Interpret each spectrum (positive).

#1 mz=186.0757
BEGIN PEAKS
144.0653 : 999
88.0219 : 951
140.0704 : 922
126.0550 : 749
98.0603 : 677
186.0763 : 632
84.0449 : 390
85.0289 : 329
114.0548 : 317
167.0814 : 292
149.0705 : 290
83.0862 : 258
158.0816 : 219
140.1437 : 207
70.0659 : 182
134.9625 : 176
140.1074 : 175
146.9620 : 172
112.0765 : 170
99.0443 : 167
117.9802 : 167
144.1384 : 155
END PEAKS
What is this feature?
The ion is C8H12NO4+. Confidence 0.98. Observed at 11.0 min. Energy setting: 30.
Peaks:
  m/z 70.0659 C4H8N+
  m/z 83.0862 C6H11+
  m/z 84.0449 C4H6NO+
  m/z 85.0289 C4H5O2+
  m/z 98.0603 C5H8NO+
  m/z 99.0443 C5H7O2+
  m/z 112.0765 C6H10NO+
  m/z 114.0548 C5H8NO2+
  m/z 126.0550 C6H8NO2+
  m/z 140.0704 C7H10NO2+
  m/z 144.0653 C6H10NO3+
  m/z 158.0816 C7H12NO3+
  m/z 186.0763 C8H12NO4+ precursor

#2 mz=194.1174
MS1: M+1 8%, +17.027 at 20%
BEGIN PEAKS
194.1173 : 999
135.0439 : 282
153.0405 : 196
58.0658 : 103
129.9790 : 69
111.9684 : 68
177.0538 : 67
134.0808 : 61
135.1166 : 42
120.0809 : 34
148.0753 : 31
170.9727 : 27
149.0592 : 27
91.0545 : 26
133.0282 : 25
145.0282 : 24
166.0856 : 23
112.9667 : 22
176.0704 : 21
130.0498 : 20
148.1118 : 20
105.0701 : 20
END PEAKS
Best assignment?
The ion is C11H16NO2+. Confidence 0.91. Observed at 10.9 min. Energy setting: 30.
Peaks:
  m/z 58.0658 C3H8N+
  m/z 91.0545 C7H7+
  m/z 105.0701 C8H9+
  m/z 120.0809 C8H10N+
  m/z 135.0439 C8H7O2+
  m/z 135.1166 C10H15+
  m/z 148.0753 C9H10NO+
  m/z 148.1118 C10H14N+
  m/z 149.0592 C9H9O2+
  m/z 166.0856 C9H12NO2+
  m/z 194.1173 C11H16NO2+ precursor

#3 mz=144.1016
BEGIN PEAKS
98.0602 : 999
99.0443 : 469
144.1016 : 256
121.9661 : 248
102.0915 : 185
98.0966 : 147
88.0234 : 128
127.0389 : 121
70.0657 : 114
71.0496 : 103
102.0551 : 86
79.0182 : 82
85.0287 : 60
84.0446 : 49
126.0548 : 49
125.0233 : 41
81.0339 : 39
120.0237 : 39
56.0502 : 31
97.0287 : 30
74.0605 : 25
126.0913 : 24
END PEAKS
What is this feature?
The ion is C7H14NO2+. Confidence 0.99. Observed at 11.0 min. Energy setting: 30.
Peaks:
  m/z 70.0657 C4H8N+
  m/z 71.0496 C4H7O+
  m/z 79.0182 C5H3O+
  m/z 84.0446 C4H6NO+
  m/z 85.0287 C4H5O2+
  m/z 98.0602 C5H8NO+
  m/z 98.0966 C6H12N+
  m/z 99.0443 C5H7O2+
  m/z 102.0551 C4H8NO2+
  m/z 102.0915 C5H12NO+
  m/z 144.1016 C7H14NO2+ precursor

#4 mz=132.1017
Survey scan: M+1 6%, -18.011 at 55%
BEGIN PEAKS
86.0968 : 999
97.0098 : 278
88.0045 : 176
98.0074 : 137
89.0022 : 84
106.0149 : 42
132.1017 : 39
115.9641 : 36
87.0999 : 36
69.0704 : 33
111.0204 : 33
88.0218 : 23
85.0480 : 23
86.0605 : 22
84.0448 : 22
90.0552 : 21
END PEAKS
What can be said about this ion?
Likely formula C6H13NO2 ([M+H]+, ion C6H14NO2+). Likely class: Carboxylic acids and derivatives. Confidence 0.98. Observed at 10.9 min. Energy setting: 30.
Candidates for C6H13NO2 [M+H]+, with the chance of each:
  Leucine, CC(C)CC(N)C(=O)O 0.07
  Isoleucine, CCC(C)C(N)C(=O)O 0.06
  Norleucine, CCCCC(N)C(=O)O 0.04
  none of these 0.83
Peaks:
  m/z 86.0968 C5H12N+
  m/z 132.1017 C6H14NO2+ precursor

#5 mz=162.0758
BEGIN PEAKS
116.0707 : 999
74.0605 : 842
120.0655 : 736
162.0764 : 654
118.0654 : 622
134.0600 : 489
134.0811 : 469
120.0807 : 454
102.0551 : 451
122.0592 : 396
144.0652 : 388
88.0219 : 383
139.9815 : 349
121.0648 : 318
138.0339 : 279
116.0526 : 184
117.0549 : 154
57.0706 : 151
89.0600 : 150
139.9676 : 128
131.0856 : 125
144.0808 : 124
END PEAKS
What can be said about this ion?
Likely formula C6H11NO4 ([M+H]+, ion C6H12NO4+). Likely class: Carboxylic acids and derivatives. Confidence 0.93. Observed at 10.9 min. Energy setting: 30.
Peaks:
  m/z 57.0706 C4H9+
  m/z 74.0605 C3H8NO+
  m/z 89.0600 C4H9O2+
  m/z 102.0551 C4H8NO2+
  m/z 116.0707 C5H10NO2+
  m/z 117.0549 C5H9O3+
  m/z 120.0655 C4H10NO3+
  m/z 134.0811 C5H12NO3+
  m/z 144.0652 C6H10NO3+
  m/z 162.0764 C6H12NO4+ precursor

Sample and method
Sample origin: Mus musculus
Mass spectrometer: Thermo Q Exactive Orbitrap
Study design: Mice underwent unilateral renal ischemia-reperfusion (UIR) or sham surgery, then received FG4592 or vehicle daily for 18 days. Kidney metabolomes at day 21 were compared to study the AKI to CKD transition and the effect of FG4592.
Material: kidney
Method: positive mode
Treatment: unilateral ischemia-reperfusion (UIR)
Strain: C57BL/6
Time: day 21 after surgery
Title: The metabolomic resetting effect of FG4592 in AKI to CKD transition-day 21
